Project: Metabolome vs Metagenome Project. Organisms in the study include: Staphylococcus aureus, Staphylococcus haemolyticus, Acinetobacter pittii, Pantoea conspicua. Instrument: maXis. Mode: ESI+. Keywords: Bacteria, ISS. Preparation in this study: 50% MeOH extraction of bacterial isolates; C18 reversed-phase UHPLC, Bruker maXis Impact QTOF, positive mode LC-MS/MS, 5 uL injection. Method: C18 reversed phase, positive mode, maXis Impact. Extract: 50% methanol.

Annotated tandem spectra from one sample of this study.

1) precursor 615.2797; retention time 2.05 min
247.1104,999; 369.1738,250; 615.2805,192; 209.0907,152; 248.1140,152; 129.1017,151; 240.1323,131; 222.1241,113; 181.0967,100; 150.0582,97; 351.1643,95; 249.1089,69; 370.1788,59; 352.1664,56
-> Ion C26H43N6O9S+, likely [M+H]+ of C26H42N6O9S; structure open.
Candidates for C26H42N6O9S [M+H]+, with the chance of each: CSCCC(NC(=O)C1CCCN1C(=O)C(CCC(=O)O)NC(=O)C(CCCCN)NC(=O)C1CCC(=O)N1)C(=O)O (in silico), p=0.23; other, p=0.77
Fragment ions: 129.1017 C6H13N2O+; 150.0582 C5H12NO2S+; 181.0967 C9H13N2O2+; 222.1241 C11H16N3O2+; 615.2805 C26H43N6O9S+ precursor

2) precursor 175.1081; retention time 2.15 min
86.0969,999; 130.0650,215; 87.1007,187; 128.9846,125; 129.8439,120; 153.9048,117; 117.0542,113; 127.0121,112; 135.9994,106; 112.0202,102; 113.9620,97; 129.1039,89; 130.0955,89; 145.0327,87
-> Ion formula C7H15N2O3+; adduct and structure open.
Fragment ions: 86.0969 C5H12N+ (C2H3NO3 lost); 117.0542 C5H9O3+ (C2H6N2 lost)

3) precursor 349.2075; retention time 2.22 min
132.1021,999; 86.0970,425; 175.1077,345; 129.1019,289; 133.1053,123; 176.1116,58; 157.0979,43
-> Ion formula C14H29N4O6+; adduct and structure open. Likely class: Carboxylic acids and derivatives.
Candidates for C7H14N2O3 [2M+H]+, with the chance of each: CC(C)CC(NC(N)=O)C(=O)O, p=0.30; 2-(carbamoylamino)-3-methylpentanoic acid, CCC(C)C(NC(N)=O)C(=O)O, p=0.13; other, p=0.57
Fragment ions: 86.0970 C5H12N+; 129.1019 C6H13N2O+; 132.1021 C6H14NO2+; 157.0979 C7H13N2O2+; 175.1077 C7H15N2O3+

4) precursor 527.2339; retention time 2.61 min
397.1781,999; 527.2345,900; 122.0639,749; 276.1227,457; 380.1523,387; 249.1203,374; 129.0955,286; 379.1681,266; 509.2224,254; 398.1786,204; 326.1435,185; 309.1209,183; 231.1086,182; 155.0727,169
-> Level 4: C25H28F2N8O3 | [M+H]+.
Fragment ions: 155.0727 C6H8FN4+; 231.1086 C9H11N8+; 509.2224 C25H27F2N8O2+ (H2O lost); 527.2345 C25H29F2N8O3+ precursor

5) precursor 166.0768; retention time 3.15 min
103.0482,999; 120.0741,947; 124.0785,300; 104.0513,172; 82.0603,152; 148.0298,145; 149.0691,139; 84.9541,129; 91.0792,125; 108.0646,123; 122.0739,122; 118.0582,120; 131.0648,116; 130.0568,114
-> No annotation.

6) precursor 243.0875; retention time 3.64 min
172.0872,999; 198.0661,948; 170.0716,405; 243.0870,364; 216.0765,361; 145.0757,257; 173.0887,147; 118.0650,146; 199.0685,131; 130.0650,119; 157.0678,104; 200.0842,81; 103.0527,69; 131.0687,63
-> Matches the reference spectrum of lumichrome. Formula C12H10N4O2, ion [M+H]+, structure n1c(O)nc2nc3cc(C)c(C)cc3nc2c1O.
Fragment ions: 118.0650 C8H8N+; 130.0650 C9H8N+; 145.0757 C9H9N2+ (C3H2N2O2 lost); 170.0716 C10H8N3+ (C2H3NO2 lost); 172.0872 C10H10N3+ (C2HNO2 lost); 198.0661 C11H8N3O+ (CH3NO lost); 216.0765 C11H10N3O2+ (HCN lost); 243.0870 C12H11N4O2+ precursor

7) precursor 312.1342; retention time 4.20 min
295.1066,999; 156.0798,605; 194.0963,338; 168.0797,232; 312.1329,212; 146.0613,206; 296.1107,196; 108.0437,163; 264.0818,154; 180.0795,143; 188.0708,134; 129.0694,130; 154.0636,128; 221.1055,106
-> Ion C17H18N3O3+, likely [M+H]+ of C17H17N3O3; structure open.
Fragment ions: 108.0437 C6H6NO+; 129.0694 C10H9+; 156.0798 C11H10N+; 168.0797 C12H10N+; 188.0708 C11H10NO2+; 194.0963 C14H12N+; 221.1055 C12H15NO3+•; 295.1066 C17H15N2O3+ (NH3 lost); 312.1329 C17H18N3O3+ precursor

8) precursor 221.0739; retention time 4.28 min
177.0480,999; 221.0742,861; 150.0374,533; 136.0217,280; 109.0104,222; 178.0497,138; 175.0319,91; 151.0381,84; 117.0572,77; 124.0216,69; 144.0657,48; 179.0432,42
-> Neutral formula C11H12N2OS ([M+H]+); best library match 2-(4-Morpholinyl)benzothiazole, SMILES c1ccc2sc(N3CCOCC3)nc2c1. Stereochemistry is not determined.
Fragment ions: 109.0104 C6H5S+; 124.0216 C6H6NS+ (C5H7NO lost); 136.0217 C7H6NS+ (C4H7NO lost); 150.0374 C8H8NS+ (C3H5NO lost); 175.0319 C9H7N2S+ (C2H6O lost); 177.0480 C9H9N2S+ (C2H4O lost); 221.0742 C11H13N2OS+ precursor

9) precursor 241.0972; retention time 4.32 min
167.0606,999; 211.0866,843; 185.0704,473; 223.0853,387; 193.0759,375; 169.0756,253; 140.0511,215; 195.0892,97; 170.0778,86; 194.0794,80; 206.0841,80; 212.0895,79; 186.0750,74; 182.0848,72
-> Ion C14H13N2O2+, likely [M+H]+ of C14H12N2O2; structure open.
Candidates for C14H12N2O2 [M+H]+, with the chance of each: 3-hydroxy-1-(9H-pyrido[3,4-b]indol-1-yl)propan-1-one, O=C(CCO)c1nccc2c1[nH]c1ccccc12 (in silico), p=0.19; other, p=0.81
Fragment ions: 167.0606 C11H7N2+ (C3H6O2 lost); 169.0756 C11H9N2+ (C3H4O2 lost); 185.0704 C11H9N2O+ (C3H4O lost); 193.0759 C13H9N2+ (CH4O2 lost); 211.0866 C13H11N2O+ (CH2O lost); 223.0853 C14H11N2O+ (H2O lost)

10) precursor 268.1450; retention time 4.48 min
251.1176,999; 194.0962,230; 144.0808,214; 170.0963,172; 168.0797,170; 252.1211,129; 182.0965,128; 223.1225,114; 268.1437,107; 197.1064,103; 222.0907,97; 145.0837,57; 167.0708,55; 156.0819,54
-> Ion C16H18N3O+, likely [M+H]+ of C16H17N3O; structure open.
Candidates for C16H17N3O [M+H]+, with the chance of each: NC(=O)C1=CN2CCc3c([nH]c4ccccc34)C2CC1 (in silico), p=0.15; other, p=0.85
Fragment ions: 144.0808 C10H10N+; 168.0797 C12H10N+; 170.0963 C12H12N+ (C4H6N2O lost); 182.0965 C13H12N+ (C3H6N2O lost); 194.0962 C14H12N+ (C2H6N2O lost); 197.1064 C13H13N2+ (C3H5NO lost); 222.0907 C15H12NO+ (CH6N2 lost); 223.1225 C15H15N2+ (CH3NO lost); 251.1176 C16H15N2O+ (NH3 lost)

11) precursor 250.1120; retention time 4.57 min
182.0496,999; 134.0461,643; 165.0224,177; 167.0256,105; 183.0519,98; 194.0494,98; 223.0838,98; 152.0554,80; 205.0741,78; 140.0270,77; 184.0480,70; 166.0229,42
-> Ion C11H16N5S+, likely [M+H]+ of C11H15N5S; structure open.
Candidates for C11H15N5S [M+H]+, with the chance of each: N-(3-methylbut-2-enyl)-2-methylsulfanyl-7H-purin-6-amine, CSc1nc(NCC=C(C)C)c2[nH]cnc2n1, p=0.34; other, p=0.66
Fragment ions: 134.0461 C5H4N5+; 140.0270 C5H6N3S+; 165.0224 C6H5N4S+ (C5H11N lost); 167.0256 C5H5N5S+•; 182.0496 C6H8N5S+ (C5H8 lost); 194.0494 C7H8N5S+ (C4H8 lost)

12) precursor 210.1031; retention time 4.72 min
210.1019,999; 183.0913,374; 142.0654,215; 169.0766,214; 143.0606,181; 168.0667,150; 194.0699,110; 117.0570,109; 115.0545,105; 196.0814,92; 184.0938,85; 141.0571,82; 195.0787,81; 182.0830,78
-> Tentative composition C13H12N3+.
Fragment ions: 115.0545 C9H7+ (C4H5N3 lost); 117.0570 C8H7N+•; 141.0571 C10H7N+•; 142.0654 C10H8N+ (C3H4N2 lost); 143.0606 C9H7N2+ (C4H5N lost); 169.0766 C11H9N2+ (C2H3N lost); 182.0830 C12H10N2+•; 183.0913 C12H11N2+ (HCN lost); 194.0699 C12H8N3+ (CH4 lost); 195.0787 C12H9N3+•; 210.1019 C13H12N3+ precursor

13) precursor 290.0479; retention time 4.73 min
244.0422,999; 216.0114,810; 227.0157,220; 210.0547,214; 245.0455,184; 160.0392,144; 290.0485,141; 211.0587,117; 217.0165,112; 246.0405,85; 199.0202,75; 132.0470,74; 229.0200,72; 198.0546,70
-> Ion C14H12NO4S+, likely [M+H]+ of C14H11NO4S; structure open.
Candidates for C14H11NO4S [M+H]+, with the chance of each: O=C1C2=C(SCCC(C(=O)O)N2)C(=O)c2ccccc21 (in silico), p=0.20; other, p=0.80
Fragment ions: 160.0392 C9H6NO2+; 198.0546 C12H8NO2+ (C2H4O2S lost); 199.0202 C12H7OS+ (C2H5NO3 lost); 210.0547 C13H8NO2+ (CH4O2S lost); 216.0114 C11H6NO2S+ (C3H6O2 lost); 227.0157 C13H7O2S+ (CH5NO2 lost); 244.0422 C13H10NO2S+ (CH2O2 lost); 290.0485 C14H12NO4S+ precursor

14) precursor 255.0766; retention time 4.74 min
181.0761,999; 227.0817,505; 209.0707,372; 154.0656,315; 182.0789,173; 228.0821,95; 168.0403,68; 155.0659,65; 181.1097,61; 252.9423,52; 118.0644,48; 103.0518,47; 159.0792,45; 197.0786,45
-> Ion C14H11N2O3+, likely [M+H]+ of C14H10N2O3; structure open.
Candidates for C14H10N2O3 [M+H]+, with the chance of each: 9H-Pyrido(3,4-b)indole-3-carboxylic acid, 1-acetyl-, CC(=O)c1nc(C(=O)O)cc2c1[nH]c1ccccc12, p=0.15; O=C(O)c1cc2c([nH]c3ccccc32)c(C=CO)n1 (in silico), p=0.10; other, p=0.75
Fragment ions: 118.0644 C8H8N+; 154.0656 C11H8N+; 181.0761 C12H9N2+ (C2H2O3 lost); 209.0707 C13H9N2O+ (CH2O2 lost); 227.0817 C13H11N2O2+ (CO lost)

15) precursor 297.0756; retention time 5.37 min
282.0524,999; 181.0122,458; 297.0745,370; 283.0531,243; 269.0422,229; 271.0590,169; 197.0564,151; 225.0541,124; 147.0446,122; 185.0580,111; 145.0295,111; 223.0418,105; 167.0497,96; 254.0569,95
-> Ion formula C17H13O5+; adduct and structure open.
Fragment ions: 147.0446 C9H7O2+; 167.0497 C12H7O+; 181.0122 C8H5O5+; 225.0541 C14H9O3+ (C3H4O2 lost); 271.0590 C15H11O5+ (C2H2 lost); 282.0524 C16H10O5+•; 297.0745 C17H13O5+ precursor

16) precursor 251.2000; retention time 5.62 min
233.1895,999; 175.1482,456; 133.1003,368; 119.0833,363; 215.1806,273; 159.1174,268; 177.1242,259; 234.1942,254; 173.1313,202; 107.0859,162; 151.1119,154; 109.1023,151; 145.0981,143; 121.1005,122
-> Ion formula C16H27O2+; adduct and structure open.
Fragment ions: 107.0859 C8H11+; 121.1005 C9H13+; 133.1003 C10H13+; 151.1119 C10H15O+; 173.1313 C13H17+ (C3H10O2 lost); 175.1482 C13H19+ (C3H8O2 lost); 215.1806 C16H23+ (2 H2O lost); 233.1895 C16H25O+ (H2O lost)

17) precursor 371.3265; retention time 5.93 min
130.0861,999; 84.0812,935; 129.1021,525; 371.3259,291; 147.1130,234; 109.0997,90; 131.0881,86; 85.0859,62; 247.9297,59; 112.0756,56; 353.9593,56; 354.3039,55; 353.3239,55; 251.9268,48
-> C21H42N2O3, [M+H]+: CCCCCCCCCCCCCCC(=O)NC(CCCCN)C(=O)O or an isomer (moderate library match). Branching and double-bond position are not determined by this spectrum.
Fragment ions: 84.0812 C5H10N+; 112.0756 C6H10NO+; 129.1021 C6H13N2O+; 130.0861 C6H12NO2+; 147.1130 C6H15N2O2+; 371.3259 C21H43N2O3+ precursor

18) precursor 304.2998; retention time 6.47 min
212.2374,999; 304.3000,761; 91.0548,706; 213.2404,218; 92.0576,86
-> [M]+ of C21H38N: Benzododecinium, CCCCCCCCCCCC[N+](C)(C)Cc1ccccc1, or an isomer much like it.
Candidates for C21H38N [M]+, with the chance of each: Benzododecinium, CCCCCCCCCCCC[N+](C)(C)Cc1ccccc1, p=0.97; other, p=0.03
Fragment ions: 91.0548 C7H7+; 212.2374 C14H30N+ (C7H8 lost); 304.3000 C21H38N+ precursor

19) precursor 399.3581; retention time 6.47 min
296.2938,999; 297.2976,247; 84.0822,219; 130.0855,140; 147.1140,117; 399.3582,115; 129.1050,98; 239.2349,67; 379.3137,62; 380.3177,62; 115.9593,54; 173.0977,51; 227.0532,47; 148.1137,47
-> Ion C23H47N2O3+, likely [M+H]+ of C23H46N2O3; structure open.
Candidates for C23H46N2O3 [M+H]+, with the chance of each: pendecamaine, CCCCCCCCCCCCCCCC(=O)NCCC[N+](C)(C)CC(=O)[O-], p=0.46; other, p=0.54
Fragment ions: 130.0855 C6H12NO2+; 296.2938 C19H38NO+; 399.3582 C23H47N2O3+ precursor

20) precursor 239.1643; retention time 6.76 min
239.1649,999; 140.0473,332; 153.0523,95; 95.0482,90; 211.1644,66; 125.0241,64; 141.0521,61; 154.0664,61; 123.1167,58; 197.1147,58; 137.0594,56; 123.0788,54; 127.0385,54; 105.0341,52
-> Ion formula C14H23O3+; adduct and structure open.
Candidates for C14H22O3 [M+H]+, with the chance of each: Violapyrone C, CCC(C)CCCCc1cc(O)c(C)c(=O)o1, p=0.15; 3,5-dibutyl-4-hydroxy-6-methylpyran-2-one, CCCCc1c(C)oc(=O)c(CCCC)c1O, p=0.10; Violapyrone H, Cc1c(O)cc(CCCCCC(C)C)oc1=O, p=0.06; other, p=0.69
Fragment ions: 95.0482 C6H7O+; 105.0341 C7H5O+; 123.1167 C9H15+; 125.0241 C6H5O3+; 127.0385 C6H7O3+; 137.0594 C8H9O2+; 140.0473 C7H8O3+•; 239.1649 C14H23O3+ precursor

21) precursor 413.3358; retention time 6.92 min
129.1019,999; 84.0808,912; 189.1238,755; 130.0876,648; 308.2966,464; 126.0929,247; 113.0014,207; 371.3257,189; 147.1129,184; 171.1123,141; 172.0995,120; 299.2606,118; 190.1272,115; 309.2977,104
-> Ion C23H45N2O4+, likely [M+H]+ of C23H44N2O4; structure open. Likely class: Carboxylic acids and derivatives.
Candidates for C23H44N2O4 [M+H]+, with the chance of each: CCCCCCCCCCCCCCC(=O)NCCCCC(NC(C)=O)C(=O)O (in silico), p=0.13; other, p=0.87
Fragment ions: 84.0808 C5H10N+; 129.1019 C6H13N2O+; 147.1129 C6H15N2O2+; 171.1123 C8H15N2O2+; 172.0995 C11H12N2+•; 189.1238 C8H17N2O3+; 299.2606 C21H33N+•; 371.3257 C21H43N2O3+ (C2H2O lost)

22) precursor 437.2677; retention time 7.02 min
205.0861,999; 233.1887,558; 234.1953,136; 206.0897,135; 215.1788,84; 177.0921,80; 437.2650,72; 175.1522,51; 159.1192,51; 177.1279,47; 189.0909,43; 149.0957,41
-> Ion formula C28H37O4+; adduct and structure open.
Fragment ions: 149.0957 C10H13O+; 177.1279 C12H17O+; 189.0909 C12H13O2+; 205.0861 C12H13O3+; 215.1788 C16H23+; 233.1887 C16H25O+; 437.2650 C28H37O4+ precursor

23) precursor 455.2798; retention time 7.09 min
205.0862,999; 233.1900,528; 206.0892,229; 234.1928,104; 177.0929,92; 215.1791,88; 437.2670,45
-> Ion formula C28H39O5+; adduct and structure open.
Fragment ions: 205.0862 C12H13O3+; 215.1791 C16H23+; 233.1900 C16H25O+; 437.2670 C28H37O4+ (H2O lost)

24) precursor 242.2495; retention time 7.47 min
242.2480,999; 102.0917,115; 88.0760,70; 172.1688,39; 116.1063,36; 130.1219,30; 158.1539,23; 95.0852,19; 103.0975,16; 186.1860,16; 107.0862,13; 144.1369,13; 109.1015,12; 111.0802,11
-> Ion C15H32NO+, likely [M+H]+ of C15H31NO; structure open.
Fragment ions: 88.0760 C4H10NO+; 95.0852 C7H11+; 102.0917 C5H12NO+; 107.0862 C8H11+; 109.1015 C8H13+; 111.0802 C7H11O+; 116.1063 C6H14NO+; 130.1219 C7H16NO+; 158.1539 C9H20NO+ (C6H12 lost); 172.1688 C10H22NO+ (C5H10 lost); 186.1860 C11H24NO+ (C4H8 lost); 242.2480 C15H32NO+ precursor

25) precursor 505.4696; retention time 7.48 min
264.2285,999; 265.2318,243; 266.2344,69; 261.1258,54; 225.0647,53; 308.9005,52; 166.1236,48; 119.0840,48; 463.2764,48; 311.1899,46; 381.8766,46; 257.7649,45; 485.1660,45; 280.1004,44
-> Ion C30H62N2NaO2+, likely [2M+Na]+ of C15H31NO; structure open. Another ion of the same compound would help confirm this.
Fragment ions: 264.2285 C15H31NNaO+

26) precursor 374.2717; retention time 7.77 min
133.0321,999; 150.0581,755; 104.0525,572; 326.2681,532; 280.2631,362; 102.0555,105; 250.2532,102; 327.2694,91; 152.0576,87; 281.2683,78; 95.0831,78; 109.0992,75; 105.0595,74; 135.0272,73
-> Ion formula C20H40NO3S+; adduct and structure open.
Fragment ions: 102.0555 C4H8NO2+; 104.0525 C4H10NS+; 133.0321 C5H9O2S+; 150.0581 C5H12NO2S+; 250.2532 C17H32N+; 280.2631 C18H34NO+ (C2H6O2S lost); 326.2681 C19H36NO3+ (CH4S lost)

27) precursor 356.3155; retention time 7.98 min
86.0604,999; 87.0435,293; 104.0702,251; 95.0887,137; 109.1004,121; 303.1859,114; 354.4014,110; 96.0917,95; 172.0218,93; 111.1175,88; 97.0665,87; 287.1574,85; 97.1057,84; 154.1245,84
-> Ion formula C21H42NO3+; adduct and structure open.
Candidates for C21H41NO3 [M+H]+, with the chance of each: GABA-C17:0, CCCCCCCCCCCCCCCCC(=O)NCCCC(=O)O (in silico), p=0.09; other, p=0.91
Fragment ions: 86.0604 C4H8NO+; 87.0435 C4H7O2+; 104.0702 C4H10NO2+; 109.1004 C8H13+; 111.1175 C8H15+

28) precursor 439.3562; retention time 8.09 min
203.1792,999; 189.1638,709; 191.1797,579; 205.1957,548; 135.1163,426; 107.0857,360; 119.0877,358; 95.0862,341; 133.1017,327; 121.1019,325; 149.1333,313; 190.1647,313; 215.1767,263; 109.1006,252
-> Ion formula C30H47O2+; adduct and structure open. Likely class: Prenol lipids.
Fragment ions: 95.0862 C7H11+; 107.0857 C8H11+; 109.1006 C8H13+; 121.1019 C9H13+; 133.1017 C10H13+; 135.1163 C10H15+; 149.1333 C11H17+; 189.1638 C14H21+; 191.1797 C14H23+; 203.1792 C15H23+; 205.1957 C15H25+

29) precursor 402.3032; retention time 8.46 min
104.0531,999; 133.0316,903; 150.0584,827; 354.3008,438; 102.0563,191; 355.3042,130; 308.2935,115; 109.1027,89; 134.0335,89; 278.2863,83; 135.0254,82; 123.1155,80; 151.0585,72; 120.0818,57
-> Ion C22H44NO3S+, likely [M+H]+ of C22H43NO3S; structure open.
Fragment ions: 104.0531 C4H10NS+; 133.0316 C5H9O2S+; 135.0254 C8H7S+; 150.0584 C5H12NO2S+; 308.2935 C20H38NO+ (C2H6O2S lost); 354.3008 C21H40NO3+ (CH4S lost)

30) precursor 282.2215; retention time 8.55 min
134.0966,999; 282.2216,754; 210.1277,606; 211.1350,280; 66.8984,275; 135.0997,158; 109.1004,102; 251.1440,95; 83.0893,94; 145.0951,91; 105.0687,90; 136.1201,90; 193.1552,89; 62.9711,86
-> Ion C20H28N+, likely [M+H]+ of C20H27N; structure open.
Candidates for C20H27N [M+H]+, with the chance of each: N-phenyl-4-(2,4,4-trimethylpentan-2-yl)aniline, CC(C)(C)CC(C)(C)c1ccc(Nc2ccccc2)cc1, p=0.39; DBDPA, CC(C)(C)c1ccc(Nc2ccc(C(C)(C)C)cc2)cc1, p=0.19; N-butan-2-yl-2,4,6-trimethyl-N-(4-methylphenyl)aniline, CCC(C)N(c1ccc(C)cc1)c1c(C)cc(C)cc1C, p=0.03; other, p=0.39
Fragment ions: 109.1004 C8H13+; 134.0966 C9H12N+; 210.1277 C15H16N+ (C5H12 lost); 211.1350 C15H17N+•; 282.2216 C20H28N+ precursor

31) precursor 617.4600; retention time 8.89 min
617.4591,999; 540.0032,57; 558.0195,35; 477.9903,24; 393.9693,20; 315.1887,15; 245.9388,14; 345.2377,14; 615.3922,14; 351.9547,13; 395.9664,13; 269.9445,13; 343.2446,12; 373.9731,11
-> Unassigned.

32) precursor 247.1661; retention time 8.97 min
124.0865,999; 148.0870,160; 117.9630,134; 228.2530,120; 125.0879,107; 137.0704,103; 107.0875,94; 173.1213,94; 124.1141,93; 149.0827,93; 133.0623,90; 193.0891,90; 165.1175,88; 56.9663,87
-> Ion formula C12H19N6+; adduct and structure open.
Fragment ions: 124.0865 C6H10N3+; 137.0704 C5H7N5+•; 148.0870 C8H10N3+ (C4H9N3 lost); 149.0827 C7H9N4+ (C5H10N2 lost)
